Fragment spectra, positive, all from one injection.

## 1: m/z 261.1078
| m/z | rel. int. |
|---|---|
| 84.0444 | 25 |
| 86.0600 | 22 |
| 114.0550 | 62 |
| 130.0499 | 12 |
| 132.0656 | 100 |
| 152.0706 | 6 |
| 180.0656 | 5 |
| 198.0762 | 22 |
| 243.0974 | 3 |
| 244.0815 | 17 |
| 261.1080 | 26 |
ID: C10H17N2O6+; most likely C10H16N2O6 as [M+H]+. No structure assigned. Likely class: Carboxylic acids and derivatives. (p = 0.99). Observed at 2.7 min.
Candidates for C10H16N2O6 [M+H]+, with the chance of each: NC(CCC(=O)NCC(=O)CCC(=O)O)C(=O)O (in silico) 0.09; NC(CCC(=O)NC(CCC=O)C(=O)O)C(=O)O 0.06; NC(CCC(=O)NC(C=O)CCC(=O)O)C(=O)O (in silico) 0.03; not listed 0.82
Annotated peaks: 84.0444 = C4H6NO+; 86.0600 = C4H8NO+; 114.0550 = C5H8NO2+; 130.0499 = C5H8NO3+; 132.0656 = C5H10NO3+; 152.0706 = C8H10NO2+; 180.0656 = C9H10NO3+ loss of CH7NO3; 198.0762 = C9H12NO4+ loss of CH5NO2; 244.0815 = C10H14NO6+ loss of NH3; 261.1080 = C10H17N2O6+ precursor

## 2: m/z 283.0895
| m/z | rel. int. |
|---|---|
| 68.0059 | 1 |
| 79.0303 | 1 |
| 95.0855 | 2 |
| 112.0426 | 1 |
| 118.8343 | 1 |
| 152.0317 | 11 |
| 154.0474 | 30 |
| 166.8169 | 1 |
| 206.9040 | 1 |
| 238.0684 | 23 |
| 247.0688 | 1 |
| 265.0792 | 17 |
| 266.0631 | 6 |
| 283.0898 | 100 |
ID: C10H16N2NaO6+; most likely C10H16N2O6 as [M+Na]+. No structure assigned. Likely class: Carboxylic acids and derivatives. (p = 0.97). Observed at 2.7 min.
Candidates for C10H16N2O6 [M+Na]+, with the chance of each: NC(CCC(=O)NC(CCC=O)C(=O)O)C(=O)O 0.21; gamma-Glutamylhydroxyproline, NC(CCC(=O)N1CC(O)CC1C(=O)O)C(=O)O 0.14; NC(CCC(=O)O)C(=O)N1CC(O)CC1C(=O)O 0.03; not listed 0.62
Annotated peaks: 95.0855 = C7H11+; 152.0317 = C5H7NNaO3+; 154.0474 = C5H9NNaO3+; 238.0684 = C9H13NNaO5+ loss of CH3NO; 265.0792 = C10H14N2NaO5+ loss of H2O; 266.0631 = C10H13NNaO6+ loss of NH3; 283.0898 = C10H16N2NaO6+ precursor

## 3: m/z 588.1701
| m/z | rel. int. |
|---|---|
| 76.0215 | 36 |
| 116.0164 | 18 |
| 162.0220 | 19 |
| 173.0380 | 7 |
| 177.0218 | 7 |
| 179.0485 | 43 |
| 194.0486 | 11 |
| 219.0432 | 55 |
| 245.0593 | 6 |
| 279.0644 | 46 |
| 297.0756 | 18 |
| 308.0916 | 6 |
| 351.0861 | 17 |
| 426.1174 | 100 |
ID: No annotation. Observed at 2.8 min.

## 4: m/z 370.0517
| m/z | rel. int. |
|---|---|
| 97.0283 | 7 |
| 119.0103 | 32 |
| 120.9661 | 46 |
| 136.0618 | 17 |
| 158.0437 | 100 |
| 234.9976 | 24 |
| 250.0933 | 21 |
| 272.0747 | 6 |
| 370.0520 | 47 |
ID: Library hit: adenosine 5'-monophosphate; C10H14N5O7P; [M+Na]+; Nc1ncnc2c1ncn2C1OC(COP(=O)(O)O)C(O)C1O. (Nucleosides, nucleotides, and analogues / Purine nucleotides). Observed at 2.9 min.
Annotated peaks: 97.0283 = C5H5O2+; 119.0103 = C5H4NaO2+; 136.0618 = C5H6N5+ protonated adenine; 158.0437 = C5H5N5Na+; 370.0520 = C10H14N5NaO7P+ precursor

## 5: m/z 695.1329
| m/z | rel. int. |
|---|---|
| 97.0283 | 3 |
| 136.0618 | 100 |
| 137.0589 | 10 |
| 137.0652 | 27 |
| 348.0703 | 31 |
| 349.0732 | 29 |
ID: Composition C20H29N10O14P2+; not identified further. Likely class: Purine nucleotides. (p = 0.99). Observed at 3.0 min.
Candidates for C10H14N5O7P [2M+H]+, with the chance of each: adenosine 5'-monophosphate, Nc1ncnc2c1ncn2C1OC(COP(=O)(O)O)C(O)C1O 0.30; not listed 0.70
Annotated peaks: 136.0618 = C5H6N5+

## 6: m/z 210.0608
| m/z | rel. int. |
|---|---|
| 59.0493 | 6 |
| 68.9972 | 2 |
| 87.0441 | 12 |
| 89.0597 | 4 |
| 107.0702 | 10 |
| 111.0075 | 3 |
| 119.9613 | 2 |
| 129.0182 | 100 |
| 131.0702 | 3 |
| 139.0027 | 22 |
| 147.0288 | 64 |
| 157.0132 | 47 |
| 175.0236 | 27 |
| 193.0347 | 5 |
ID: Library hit: Citric acid; C6H8O7; [M+NH4]+; O=C(O)CC(O)(CC(=O)O)C(=O)O. (Organic acids and derivatives / Carboxylic acids and derivatives). Observed at 3.0 min.
Annotated peaks: 68.9972 = C3HO2+; 111.0075 = C5H3O3+ loss of CH9NO4; 129.0182 = C5H5O4+ loss of CH7NO3; 147.0288 = C5H7O5+ loss of CH5NO2; 157.0132 = C6H5O5+ loss of 2 H2O + NH3; 175.0236 = C6H7O6+ loss of H2O + NH3; 193.0347 = C6H9O7+ loss of NH3

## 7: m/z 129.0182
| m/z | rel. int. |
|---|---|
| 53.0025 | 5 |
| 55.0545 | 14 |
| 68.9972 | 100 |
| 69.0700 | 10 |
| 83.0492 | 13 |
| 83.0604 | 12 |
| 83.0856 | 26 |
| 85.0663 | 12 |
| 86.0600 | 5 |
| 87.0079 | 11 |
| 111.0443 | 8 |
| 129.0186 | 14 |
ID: Composition C5H5O4+; not identified further. May be an in-source fragment. (p = 0.98). Observed at 3.1 min.
Annotated peaks: 53.0025 = C3HO+ loss of C2H4O3; 68.9972 = C3HO2+ loss of C2H4O2; 87.0079 = C3H3O3+ loss of C2H2O; 129.0186 = C5H5O4+ precursor

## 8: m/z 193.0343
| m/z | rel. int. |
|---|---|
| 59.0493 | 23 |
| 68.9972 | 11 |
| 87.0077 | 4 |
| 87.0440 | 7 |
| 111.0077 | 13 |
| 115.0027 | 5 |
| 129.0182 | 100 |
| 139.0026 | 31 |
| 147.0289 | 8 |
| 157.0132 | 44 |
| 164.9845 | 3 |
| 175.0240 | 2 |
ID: Citric acid, C6H8O7, [M+H]+, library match (level 2). SMILES O=C(O)CC(O)(CC(=O)O)C(=O)O. Observed at 3.1 min.
Annotated peaks: 68.9972 = C3HO2+; 111.0077 = C5H3O3+ loss of CH6O4; 115.0027 = C4H3O4+ loss of C2H6O3; 129.0182 = C5H5O4+ loss of CH2O2 + H2O; 147.0289 = C5H7O5+ loss of CH2O2; 157.0132 = C6H5O5+ loss of 2 H2O

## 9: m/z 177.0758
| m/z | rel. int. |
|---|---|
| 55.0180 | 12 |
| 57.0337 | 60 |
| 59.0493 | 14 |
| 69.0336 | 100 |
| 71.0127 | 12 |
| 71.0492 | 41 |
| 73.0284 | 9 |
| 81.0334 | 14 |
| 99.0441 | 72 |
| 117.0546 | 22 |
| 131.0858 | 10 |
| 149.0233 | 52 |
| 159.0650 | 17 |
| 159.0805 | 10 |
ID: Composition C7H13O5+; not identified further. (p = 1.00). Observed at 3.1 min.
Annotated peaks: 55.0180 = C3H3O+; 57.0337 = C3H5O+; 59.0493 = C3H7O+; 69.0336 = C4H5O+; 71.0127 = C3H3O2+; 71.0492 = C4H7O+; 73.0284 = C3H5O2+; 81.0334 = C5H5O+ loss of C2H8O4; 99.0441 = C5H7O2+ loss of C2H6O3; 117.0546 = C5H9O3+ loss of C2H4O2; 159.0650 = C7H11O4+ loss of H2O

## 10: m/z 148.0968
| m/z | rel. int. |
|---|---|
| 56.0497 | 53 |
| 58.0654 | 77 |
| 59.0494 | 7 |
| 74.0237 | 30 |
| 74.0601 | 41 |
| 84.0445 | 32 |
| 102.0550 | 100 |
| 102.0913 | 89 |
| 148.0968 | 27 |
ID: Composition C6H14NO3+; not identified further. Likely class: Carboxylic acids and derivatives. (p = 1.00). Observed at 3.5 min.
Annotated peaks: 56.0497 = C3H6N+ loss of C3H8O3; 58.0654 = C3H8N+ loss of C3H6O3; 59.0494 = C3H7O+ loss of C3H7NO2; 74.0237 = C2H4NO2+ loss of C4H10O; 74.0601 = C3H8NO+ loss of C3H6O2; 84.0445 = C4H6NO+ loss of C2H8O2; 102.0550 = C4H8NO2+ loss of C2H6O; 102.0913 = C5H12NO+ loss of CH2O2; 148.0968 = C6H14NO3+ precursor

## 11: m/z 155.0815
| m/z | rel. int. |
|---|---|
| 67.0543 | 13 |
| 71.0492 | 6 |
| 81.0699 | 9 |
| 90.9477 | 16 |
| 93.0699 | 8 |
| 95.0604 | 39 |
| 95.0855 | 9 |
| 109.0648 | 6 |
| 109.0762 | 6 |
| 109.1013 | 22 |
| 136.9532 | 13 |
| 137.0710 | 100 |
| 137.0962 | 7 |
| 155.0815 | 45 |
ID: C7H11N2O2+; most likely C7H10N2O2 as [M+H]+. No structure assigned. (p = 0.96). Observed at 3.9 min.
Annotated peaks: 67.0543 = C5H7+ loss of C2H4N2O2; 71.0492 = C4H7O+ loss of C3H4N2O; 81.0699 = C6H9+ loss of CH2N2O2; 95.0604 = C5H7N2+ loss of C2H4O2; 109.0762 = C6H9N2+ loss of CH2O2; 137.0710 = C7H9N2O+ loss of H2O; 155.0815 = C7H11N2O2+ precursor

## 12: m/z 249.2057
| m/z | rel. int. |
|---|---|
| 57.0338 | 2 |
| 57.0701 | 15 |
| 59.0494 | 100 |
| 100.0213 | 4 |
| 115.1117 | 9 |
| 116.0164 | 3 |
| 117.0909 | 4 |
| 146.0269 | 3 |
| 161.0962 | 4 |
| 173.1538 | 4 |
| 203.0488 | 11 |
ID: C13H29O4+; most likely C13H28O4 as [M+H]+. No structure assigned. Likely class: Organooxygen compounds. (p = 0.98). Observed at 4.0 min.
Candidates for C13H28O4 [M+H]+, with the chance of each: Tri(propylene glycol) butyl ether, CCCCOCC(C)OCC(C)OCC(C)O 0.11; 2-[2-(2-butoxypropoxy)propoxy]propan-1-ol, CCCCOC(C)COC(C)COC(C)CO 0.04; 3-[3-(3-butoxypropoxy)propoxy]propan-1-ol, CCCCOCCCOCCCOCCCO 0.03; not listed 0.82
Annotated peaks: 57.0701 = C4H9+; 59.0494 = C3H7O+; 115.1117 = C7H15O+

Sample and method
Acquired on: Q Exactive HF
Method: reverse phase, positive mode, data dependent acquisition, Q Exactive HF
Run type: pooled QC
Data set: Komagataella phaffii metabolites RP MeOH
Tags: yeast, RP, metabolites
